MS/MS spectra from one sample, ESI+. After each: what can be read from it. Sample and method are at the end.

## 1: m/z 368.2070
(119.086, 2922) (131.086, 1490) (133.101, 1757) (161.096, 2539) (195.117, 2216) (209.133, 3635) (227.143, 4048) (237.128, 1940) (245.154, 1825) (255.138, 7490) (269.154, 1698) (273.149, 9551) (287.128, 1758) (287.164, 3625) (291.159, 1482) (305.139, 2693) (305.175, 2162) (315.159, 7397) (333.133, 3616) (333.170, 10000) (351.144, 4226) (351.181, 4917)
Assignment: C19H30NO6+; most likely C19H26O6 as [M+NH4]+. No structure assigned. Observed at 378 s.
Peak formulas, by exact mass: 119.086 C9H11+; 131.086 C10H11+; 133.101 C10H13+; 161.096 C11H13O+; 195.117 C15H15+; 209.133 C16H17+; 227.143 C16H19O+; 237.128 C17H17O+; 245.154 C16H21O2+; 255.138 C17H19O2+; 269.154 C18H21O2+ (CH9NO4 lost); 273.149 C17H21O3+ (C2H9NO3 lost); 287.128 C17H19O4+ (C2H11NO2 lost); 287.164 C18H23O3+ (CH7NO3 lost); 291.159 C17H23O4+ (C2H7NO2 lost); 305.139 C17H21O5+ (C2H9NO lost); 305.175 C18H25O4+ (CH5NO2 lost); 315.159 C19H23O4+ (2 H2O + NH3 lost); 333.170 C19H25O5+ (H2O + NH3 lost); 351.181 C19H27O6+ (NH3 lost)

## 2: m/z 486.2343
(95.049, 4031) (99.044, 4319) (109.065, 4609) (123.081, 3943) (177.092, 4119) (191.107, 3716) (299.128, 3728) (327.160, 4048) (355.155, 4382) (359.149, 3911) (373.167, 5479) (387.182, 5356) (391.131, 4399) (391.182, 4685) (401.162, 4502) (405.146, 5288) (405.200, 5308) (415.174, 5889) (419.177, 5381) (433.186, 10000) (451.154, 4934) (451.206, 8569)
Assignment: Composition C23H36NO10+; not identified further. Observed at 379 s.
Peak formulas, by exact mass: 95.049 C6H7O+; 99.044 C5H7O2+; 109.065 C7H9O+; 123.081 C8H11O+; 177.092 C11H13O2+; 191.107 C12H15O2+; 327.160 C20H23O4+; 355.155 C21H23O5+; 359.149 C20H23O6+; 387.182 C22H27O6+ (CH9NO4 lost); 405.200 C18H31NO9+•; 433.186 C23H29O8+ (2 H2O + NH3 lost)

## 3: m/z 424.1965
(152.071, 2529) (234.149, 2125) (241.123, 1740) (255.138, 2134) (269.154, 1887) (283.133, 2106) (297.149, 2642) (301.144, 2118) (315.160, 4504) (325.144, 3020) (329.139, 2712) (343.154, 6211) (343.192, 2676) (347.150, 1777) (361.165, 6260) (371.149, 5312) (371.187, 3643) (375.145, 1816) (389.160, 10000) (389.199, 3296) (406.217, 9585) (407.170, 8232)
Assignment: Composition C21H30NO8+; not identified further. Observed at 364 s.
Peak formulas, by exact mass: 152.071 C8H10NO2+; 234.149 C14H20NO2+; 241.123 C16H17O2+; 255.138 C17H19O2+; 269.154 C18H21O2+; 283.133 C18H19O3+; 297.149 C19H21O3+; 301.144 C18H21O4+; 315.160 C19H23O4+; 325.144 C20H21O4+ (CH9NO4 lost); 329.139 C19H21O5+ (C2H9NO3 lost); 343.154 C20H23O5+ (CH7NO3 lost); 347.150 C19H23O6+ (C2H7NO2 lost); 361.165 C20H25O6+ (CH5NO2 lost); 371.149 C21H23O6+ (2 H2O + NH3 lost); 375.145 C20H23O7+ (CH7NO lost); 389.160 C21H25O7+ (H2O + NH3 lost); 407.170 C21H27O8+ (NH3 lost)

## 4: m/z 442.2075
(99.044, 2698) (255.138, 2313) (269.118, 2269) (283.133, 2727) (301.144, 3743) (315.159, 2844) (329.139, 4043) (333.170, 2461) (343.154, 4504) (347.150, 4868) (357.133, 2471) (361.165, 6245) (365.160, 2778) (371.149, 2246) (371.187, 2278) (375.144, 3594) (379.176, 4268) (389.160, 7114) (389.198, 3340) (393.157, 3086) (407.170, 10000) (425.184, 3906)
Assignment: C21H32NO9+; most likely C21H28O9 as [M+NH4]+. No structure assigned. Observed at 376 s.
Peak formulas, by exact mass: 99.044 C5H7O2+; 283.133 C18H19O3+; 301.144 C18H21O4+; 315.159 C19H23O4+; 329.139 C19H21O5+; 333.170 C19H25O5+; 343.154 C20H23O5+ (CH9NO4 lost); 347.150 C19H23O6+ (C2H9NO3 lost); 357.133 C20H21O6+ (CH11NO3 lost); 361.165 C20H25O6+ (CH7NO3 lost); 365.160 C19H25O7+ (C2H7NO2 lost); 371.149 C21H23O6+ (H9NO3 lost); 375.144 C20H23O7+ (CH9NO2 lost); 379.176 C20H27O7+ (CH5NO2 lost); 389.160 C21H25O7+ (2 H2O + NH3 lost); 407.170 C21H27O8+ (H2O + NH3 lost)

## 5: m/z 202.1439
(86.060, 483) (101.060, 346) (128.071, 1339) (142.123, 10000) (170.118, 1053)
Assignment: Composition C10H20NO3+; not identified further. Observed at 378 s.
Peak formulas, by exact mass: 86.060 C4H8NO+; 128.071 C6H10NO2+ (C4H10O lost); 142.123 C8H16NO+ (C2H4O2 lost); 170.118 C9H16NO2+ (CH4O lost)

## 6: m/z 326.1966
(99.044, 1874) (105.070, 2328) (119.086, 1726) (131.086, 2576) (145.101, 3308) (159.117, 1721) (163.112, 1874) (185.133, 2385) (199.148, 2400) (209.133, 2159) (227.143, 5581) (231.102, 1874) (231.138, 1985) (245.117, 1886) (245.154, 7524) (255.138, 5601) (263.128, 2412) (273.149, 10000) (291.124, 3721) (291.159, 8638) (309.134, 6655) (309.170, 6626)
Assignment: C17H28NO5+; most likely C17H24O5 as [M+NH4]+. No structure assigned. Observed at 383 s.
Peak formulas, by exact mass: 99.044 C5H7O2+; 105.070 C8H9+; 119.086 C9H11+; 131.086 C10H11+; 145.101 C11H13+; 159.117 C12H15+; 163.112 C11H15O+; 185.133 C14H17+; 199.148 C15H19+; 209.133 C16H17+; 227.143 C16H19O+ (CH9NO4 lost); 231.102 C14H15O3+ (C3H13NO2 lost); 231.138 C15H19O2+ (C2H9NO3 lost); 245.117 C15H17O3+ (C2H11NO2 lost); 245.154 C16H21O2+ (CH7NO3 lost); 255.138 C17H19O2+ (H9NO3 lost); 263.128 C15H19O4+ (C2H9NO lost); 273.149 C17H21O3+ (2 H2O + NH3 lost); 291.159 C17H23O4+ (H2O + NH3 lost); 309.170 C17H25O5+ (NH3 lost)

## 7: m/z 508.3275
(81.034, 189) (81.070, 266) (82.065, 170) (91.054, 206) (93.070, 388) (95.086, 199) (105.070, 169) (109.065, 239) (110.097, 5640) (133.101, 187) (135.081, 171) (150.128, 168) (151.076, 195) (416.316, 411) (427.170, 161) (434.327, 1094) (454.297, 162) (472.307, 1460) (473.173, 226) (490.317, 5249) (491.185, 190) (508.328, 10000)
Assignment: Composition C28H46NO7+; not identified further. Observed at 371 s.
Peak formulas, by exact mass: 81.070 C6H9+; 93.070 C7H9+; 109.065 C7H9O+; 110.097 C7H12N+; 416.316 C26H42NO3+ (C2H4O4 lost); 434.327 C26H44NO4+ (C2H2O3 lost); 472.307 C28H42NO5+ (2 H2O lost); 490.317 C28H44NO6+ (H2O lost); 508.328 C28H46NO7+ precursor

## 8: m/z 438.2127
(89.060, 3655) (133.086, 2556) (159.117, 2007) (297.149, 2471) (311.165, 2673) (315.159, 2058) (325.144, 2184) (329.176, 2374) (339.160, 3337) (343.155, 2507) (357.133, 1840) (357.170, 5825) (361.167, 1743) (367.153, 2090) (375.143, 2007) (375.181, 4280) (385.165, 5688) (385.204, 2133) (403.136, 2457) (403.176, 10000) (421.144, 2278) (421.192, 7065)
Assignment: C22H32NO8+; most likely C22H28O8 as [M+NH4]+. No structure assigned. Observed at 370 s.
Peak formulas, by exact mass: 89.060 C4H9O2+; 133.086 C6H13O3+; 159.117 C12H15+; 297.149 C19H21O3+; 311.165 C20H23O3+; 315.159 C19H23O4+; 325.144 C20H21O4+; 329.176 C20H25O4+; 339.160 C21H23O4+ (CH9NO4 lost); 343.155 C20H23O5+ (C2H9NO3 lost); 357.133 C20H21O6+ (C2H11NO2 lost); 357.170 C21H25O5+ (CH7NO3 lost); 375.181 C21H27O6+ (CH5NO2 lost); 385.165 C22H25O6+ (2 H2O + NH3 lost); 403.176 C22H27O7+ (H2O + NH3 lost)

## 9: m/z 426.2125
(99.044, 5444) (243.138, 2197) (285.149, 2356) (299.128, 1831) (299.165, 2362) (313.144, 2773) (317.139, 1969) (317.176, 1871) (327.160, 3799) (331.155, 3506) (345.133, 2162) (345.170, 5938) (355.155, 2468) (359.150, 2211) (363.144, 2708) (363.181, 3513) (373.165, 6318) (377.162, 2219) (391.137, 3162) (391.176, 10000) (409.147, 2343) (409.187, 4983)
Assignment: C21H32NO8+; most likely C21H28O8 as [M+NH4]+. No structure assigned. Observed at 381 s.
Peak formulas, by exact mass: 99.044 C5H7O2+; 243.138 C16H19O2+; 285.149 C18H21O3+; 299.128 C18H19O4+; 299.165 C19H23O3+; 313.144 C19H21O4+; 317.139 C18H21O5+; 317.176 C19H25O4+; 327.160 C20H23O4+ (CH9NO4 lost); 331.155 C19H23O5+ (C2H9NO3 lost); 345.133 C19H21O6+ (C2H11NO2 lost); 345.170 C20H25O5+ (CH7NO3 lost); 355.155 C21H23O5+ (H9NO3 lost); 359.150 C20H23O6+ (CH9NO2 lost); 363.144 C19H23O7+ (C2H9NO lost); 363.181 C20H27O6+ (CH5NO2 lost); 373.165 C21H25O6+ (2 H2O + NH3 lost); 391.176 C21H27O7+ (H2O + NH3 lost); 409.187 C21H29O8+ (NH3 lost)

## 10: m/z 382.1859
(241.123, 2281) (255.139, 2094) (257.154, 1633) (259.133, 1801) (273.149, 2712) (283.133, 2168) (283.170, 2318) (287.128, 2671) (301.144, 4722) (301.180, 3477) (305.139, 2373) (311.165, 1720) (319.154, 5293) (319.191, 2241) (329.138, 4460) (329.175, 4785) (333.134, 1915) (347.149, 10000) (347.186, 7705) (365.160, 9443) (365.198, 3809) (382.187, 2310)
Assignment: C19H28NO7+; most likely C19H24O7 as [M+NH4]+. No structure assigned. Observed at 387 s.
Peak formulas, by exact mass: 241.123 C16H17O2+; 255.139 C17H19O2+; 257.154 C17H21O2+; 259.133 C16H19O3+; 273.149 C17H21O3+; 283.133 C18H19O3+ (CH9NO4 lost); 287.128 C17H19O4+ (C2H9NO3 lost); 301.144 C18H21O4+ (CH7NO3 lost); 305.139 C17H21O5+ (C2H7NO2 lost); 319.154 C18H23O5+ (CH5NO2 lost); 329.138 C19H21O5+ (2 H2O + NH3 lost); 333.134 C18H21O6+ (CH7NO lost); 347.149 C19H23O6+ (H2O + NH3 lost); 365.160 C19H25O7+ (NH3 lost); 382.187 C19H28NO7+ precursor

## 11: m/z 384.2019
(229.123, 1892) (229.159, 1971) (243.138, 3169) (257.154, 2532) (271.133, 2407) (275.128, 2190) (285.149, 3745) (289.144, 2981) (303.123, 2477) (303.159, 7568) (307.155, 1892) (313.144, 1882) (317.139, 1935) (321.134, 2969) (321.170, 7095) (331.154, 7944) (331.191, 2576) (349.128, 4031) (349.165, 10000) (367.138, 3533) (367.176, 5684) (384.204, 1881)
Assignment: C19H30NO7+; most likely C19H26O7 as [M+NH4]+. No structure assigned. Observed at 370 s.
Peak formulas, by exact mass: 229.159 C16H21O+; 243.138 C16H19O2+; 257.154 C17H21O2+; 271.133 C17H19O3+; 275.128 C16H19O4+; 285.149 C18H21O3+ (CH9NO4 lost); 289.144 C17H21O4+ (C2H9NO3 lost); 303.123 C17H19O5+ (C2H11NO2 lost); 303.159 C18H23O4+ (CH7NO3 lost); 307.155 C17H23O5+ (C2H7NO2 lost); 313.144 C19H21O4+ (H9NO3 lost); 317.139 C18H21O5+ (CH9NO2 lost); 321.134 C17H21O6+ (C2H9NO lost); 321.170 C18H25O5+ (CH5NO2 lost); 331.154 C19H23O5+ (2 H2O + NH3 lost); 349.165 C19H25O6+ (H2O + NH3 lost); 367.176 C19H27O7+ (NH3 lost); 384.204 C19H30NO7+ precursor

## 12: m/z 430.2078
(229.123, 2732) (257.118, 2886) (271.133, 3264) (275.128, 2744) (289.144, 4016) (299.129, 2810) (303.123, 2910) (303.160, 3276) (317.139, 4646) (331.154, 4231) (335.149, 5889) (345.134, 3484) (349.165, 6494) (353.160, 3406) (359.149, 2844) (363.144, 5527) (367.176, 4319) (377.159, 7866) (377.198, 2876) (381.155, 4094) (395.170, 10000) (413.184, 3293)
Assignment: C20H32NO9+; most likely C20H28O9 as [M+NH4]+. No structure assigned. Observed at 384 s.
Peak formulas, by exact mass: 229.123 C15H17O2+; 271.133 C17H19O3+; 289.144 C17H21O4+; 299.129 C18H19O4+; 303.123 C17H19O5+; 303.160 C18H23O4+; 317.139 C18H21O5+; 331.154 C19H23O5+ (CH9NO4 lost); 335.149 C18H23O6+ (C2H9NO3 lost); 345.134 C19H21O6+ (CH11NO3 lost); 349.165 C19H25O6+ (CH7NO3 lost); 353.160 C18H25O7+ (C2H7NO2 lost); 359.149 C20H23O6+ (H9NO3 lost); 363.144 C19H23O7+ (CH9NO2 lost); 367.176 C19H27O7+ (CH5NO2 lost); 377.159 C20H25O7+ (2 H2O + NH3 lost); 381.155 C19H25O8+ (CH7NO lost); 395.170 C20H27O8+ (H2O + NH3 lost)

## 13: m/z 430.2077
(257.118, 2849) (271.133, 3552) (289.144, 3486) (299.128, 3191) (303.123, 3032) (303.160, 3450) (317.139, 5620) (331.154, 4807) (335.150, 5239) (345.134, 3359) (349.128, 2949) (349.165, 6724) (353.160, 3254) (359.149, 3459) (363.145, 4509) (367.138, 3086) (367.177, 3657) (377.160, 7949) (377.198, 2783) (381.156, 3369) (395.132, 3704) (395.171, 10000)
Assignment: C20H32NO9+; most likely C20H28O9 as [M+NH4]+. No structure assigned. Observed at 362 s.
Peak formulas, by exact mass: 271.133 C17H19O3+; 289.144 C17H21O4+; 299.128 C18H19O4+; 303.123 C17H19O5+; 303.160 C18H23O4+; 317.139 C18H21O5+; 331.154 C19H23O5+ (CH9NO4 lost); 335.150 C18H23O6+ (C2H9NO3 lost); 345.134 C19H21O6+ (CH11NO3 lost); 349.128 C18H21O7+ (C2H11NO2 lost); 349.165 C19H25O6+ (CH7NO3 lost); 353.160 C18H25O7+ (C2H7NO2 lost); 359.149 C20H23O6+ (H9NO3 lost); 363.145 C19H23O7+ (CH9NO2 lost); 367.138 C18H23O8+ (C2H9NO lost); 367.177 C19H27O7+ (CH5NO2 lost); 377.160 C20H25O7+ (2 H2O + NH3 lost); 381.156 C19H25O8+ (CH7NO lost); 395.171 C20H27O8+ (H2O + NH3 lost)

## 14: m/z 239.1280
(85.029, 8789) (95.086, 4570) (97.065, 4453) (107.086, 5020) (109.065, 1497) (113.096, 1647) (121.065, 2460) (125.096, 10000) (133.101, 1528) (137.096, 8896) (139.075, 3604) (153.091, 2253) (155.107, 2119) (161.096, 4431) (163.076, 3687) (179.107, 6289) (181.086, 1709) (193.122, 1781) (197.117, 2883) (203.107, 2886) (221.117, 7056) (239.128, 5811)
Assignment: C13H19O4+; most likely C13H18O4 as [M+H]+. No structure assigned. Observed at 377 s.
Peak formulas, by exact mass: 85.029 C4H5O2+; 95.086 C7H11+; 97.065 C6H9O+; 107.086 C8H11+; 109.065 C7H9O+; 113.096 C7H13O+; 121.065 C8H9O+; 125.096 C8H13O+; 133.101 C10H13+; 137.096 C9H13O+; 139.075 C8H11O2+; 153.091 C9H13O2+ (C4H6O2 lost); 155.107 C9H15O2+ (C4H4O2 lost); 161.096 C11H13O+ (C2H6O3 lost); 163.076 C10H11O2+ (C3H8O2 lost); 179.107 C11H15O2+ (C2H4O2 lost); 181.086 C10H13O3+ (C3H6O lost); 193.122 C12H17O2+ (CH2O2 lost); 197.117 C11H17O3+ (C2H2O lost); 203.107 C13H15O2+ (2 H2O lost); 221.117 C13H17O3+ (H2O lost); 239.128 C13H19O4+ precursor

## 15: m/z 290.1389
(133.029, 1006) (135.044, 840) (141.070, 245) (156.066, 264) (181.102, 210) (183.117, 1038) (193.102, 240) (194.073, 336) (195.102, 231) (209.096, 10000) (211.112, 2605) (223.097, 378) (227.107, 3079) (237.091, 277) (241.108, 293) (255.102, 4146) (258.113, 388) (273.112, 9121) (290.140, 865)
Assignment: Composition C16H20NO4+; not identified further. Observed at 385 s.
Peak formulas, by exact mass: 133.029 C8H5O2+; 135.044 C8H7O2+; 183.117 C14H15+; 209.096 C15H13O+ (CH7NO3 lost); 211.112 C15H15O+ (CH5NO3 lost); 227.107 C15H15O2+ (CH5NO2 lost); 255.102 C16H15O3+ (H2O + NH3 lost); 273.112 C16H17O4+ (NH3 lost); 290.140 C16H20NO4+ precursor

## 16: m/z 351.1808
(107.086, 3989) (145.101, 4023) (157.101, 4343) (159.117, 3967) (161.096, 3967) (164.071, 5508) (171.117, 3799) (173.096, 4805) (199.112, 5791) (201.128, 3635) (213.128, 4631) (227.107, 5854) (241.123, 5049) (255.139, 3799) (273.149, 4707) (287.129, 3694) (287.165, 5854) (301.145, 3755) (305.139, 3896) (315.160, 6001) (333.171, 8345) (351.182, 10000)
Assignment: Composition C19H27O6+; not identified further. Observed at 379 s.
Peak formulas, by exact mass: 107.086 C8H11+; 145.101 C11H13+; 157.101 C12H13+; 159.117 C12H15+; 161.096 C11H13O+; 171.117 C13H15+; 173.096 C12H13O+; 199.112 C14H15O+; 201.128 C14H17O+; 213.128 C15H17O+; 241.123 C16H17O2+; 255.139 C17H19O2+ (C2H8O4 lost); 273.149 C17H21O3+ (C2H6O3 lost); 287.129 C17H19O4+ (C2H8O2 lost); 287.165 C18H23O3+ (CH2O2 + H2O lost); 301.145 C18H21O4+ (CH6O2 lost); 305.139 C17H21O5+ (C2H6O lost); 315.160 C19H23O4+ (2 H2O lost); 333.171 C19H25O5+ (H2O lost); 351.182 C19H27O6+ precursor

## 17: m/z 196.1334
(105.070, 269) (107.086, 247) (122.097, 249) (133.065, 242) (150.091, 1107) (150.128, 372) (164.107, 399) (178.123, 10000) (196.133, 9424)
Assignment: Composition C11H18NO2+; not identified further. Observed at 366 s.
Peak formulas, by exact mass: 150.091 C9H12NO+ (C2H6O lost); 178.123 C11H16NO+ (H2O lost); 196.133 C11H18NO2+ precursor

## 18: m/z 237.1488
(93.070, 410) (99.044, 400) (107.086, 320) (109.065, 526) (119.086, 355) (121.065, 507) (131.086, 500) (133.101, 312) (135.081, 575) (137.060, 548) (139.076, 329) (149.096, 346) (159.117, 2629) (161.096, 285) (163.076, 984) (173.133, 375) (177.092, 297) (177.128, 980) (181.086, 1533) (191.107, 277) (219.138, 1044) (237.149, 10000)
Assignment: C14H21O3+; most likely C14H20O3 as [M+H]+. No structure assigned. Observed at 371 s.
Peak formulas, by exact mass: 93.070 C7H9+; 99.044 C5H7O2+; 107.086 C8H11+; 109.065 C7H9O+; 119.086 C9H11+; 121.065 C8H9O+; 131.086 C10H11+; 133.101 C10H13+; 135.081 C9H11O+; 137.060 C8H9O2+; 139.076 C8H11O2+ (C6H10O lost); 149.096 C10H13O+ (C4H8O2 lost); 159.117 C12H15+ (C2H6O3 lost); 161.096 C11H13O+ (C3H8O2 lost); 163.076 C10H11O2+ (C4H10O lost); 173.133 C13H17+ (CH2O2 + H2O lost); 177.092 C11H13O2+ (C3H8O lost); 177.128 C12H17O+ (C2H4O2 lost); 181.086 C10H13O3+ (C4H8 lost); 191.107 C12H15O2+ (C2H6O lost); 219.138 C14H19O2+ (H2O lost); 237.149 C14H21O3+ precursor

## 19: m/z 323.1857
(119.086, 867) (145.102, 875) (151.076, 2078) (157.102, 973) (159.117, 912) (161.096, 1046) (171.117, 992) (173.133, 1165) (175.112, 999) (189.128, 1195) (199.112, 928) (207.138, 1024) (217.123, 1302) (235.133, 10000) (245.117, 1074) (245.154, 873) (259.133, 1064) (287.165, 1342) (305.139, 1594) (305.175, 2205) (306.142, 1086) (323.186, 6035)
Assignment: Composition C18H27O5+; not identified further. Observed at 382 s.
Peak formulas, by exact mass: 119.086 C9H11+; 145.102 C11H13+; 151.076 C9H11O2+; 157.102 C12H13+; 159.117 C12H15+; 161.096 C11H13O+; 171.117 C13H15+; 173.133 C13H17+; 175.112 C12H15O+; 189.128 C13H17O+; 207.138 C13H19O2+; 217.123 C14H17O2+; 235.133 C14H19O3+ (C4H8O2 lost); 245.117 C15H17O3+ (C3H10O2 lost); 245.154 C16H21O2+ (C2H6O3 lost); 259.133 C16H19O3+ (C2H8O2 lost); 287.165 C18H23O3+ (2 H2O lost); 305.175 C18H25O4+ (H2O lost); 323.186 C18H27O5+ precursor

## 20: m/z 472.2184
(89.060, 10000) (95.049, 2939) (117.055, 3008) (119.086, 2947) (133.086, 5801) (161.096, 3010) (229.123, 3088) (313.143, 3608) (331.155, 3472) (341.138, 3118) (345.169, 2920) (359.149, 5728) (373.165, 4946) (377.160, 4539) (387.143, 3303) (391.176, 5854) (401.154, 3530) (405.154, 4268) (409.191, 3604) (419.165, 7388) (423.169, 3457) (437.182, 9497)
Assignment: C22H34NO10+; most likely C22H30O10 as [M+NH4]+. No structure assigned. Observed at 375 s.
Peak formulas, by exact mass: 89.060 C4H9O2+; 95.049 C6H7O+; 117.055 C5H9O3+; 119.086 C9H11+; 133.086 C6H13O3+; 161.096 C11H13O+; 229.123 C15H17O2+; 313.143 C19H21O4+; 331.155 C19H23O5+; 341.138 C20H21O5+; 345.169 C20H25O5+; 359.149 C20H23O6+; 373.165 C21H25O6+ (CH9NO4 lost); 377.160 C20H25O7+ (C2H9NO3 lost); 387.143 C21H23O7+ (CH11NO3 lost); 391.176 C21H27O7+ (CH7NO3 lost); 405.154 C21H25O8+ (CH9NO2 lost); 437.182 C22H29O9+ (H2O + NH3 lost)

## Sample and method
Source given for the study: environmental samples
Acquired on: Q Exactive
Preparation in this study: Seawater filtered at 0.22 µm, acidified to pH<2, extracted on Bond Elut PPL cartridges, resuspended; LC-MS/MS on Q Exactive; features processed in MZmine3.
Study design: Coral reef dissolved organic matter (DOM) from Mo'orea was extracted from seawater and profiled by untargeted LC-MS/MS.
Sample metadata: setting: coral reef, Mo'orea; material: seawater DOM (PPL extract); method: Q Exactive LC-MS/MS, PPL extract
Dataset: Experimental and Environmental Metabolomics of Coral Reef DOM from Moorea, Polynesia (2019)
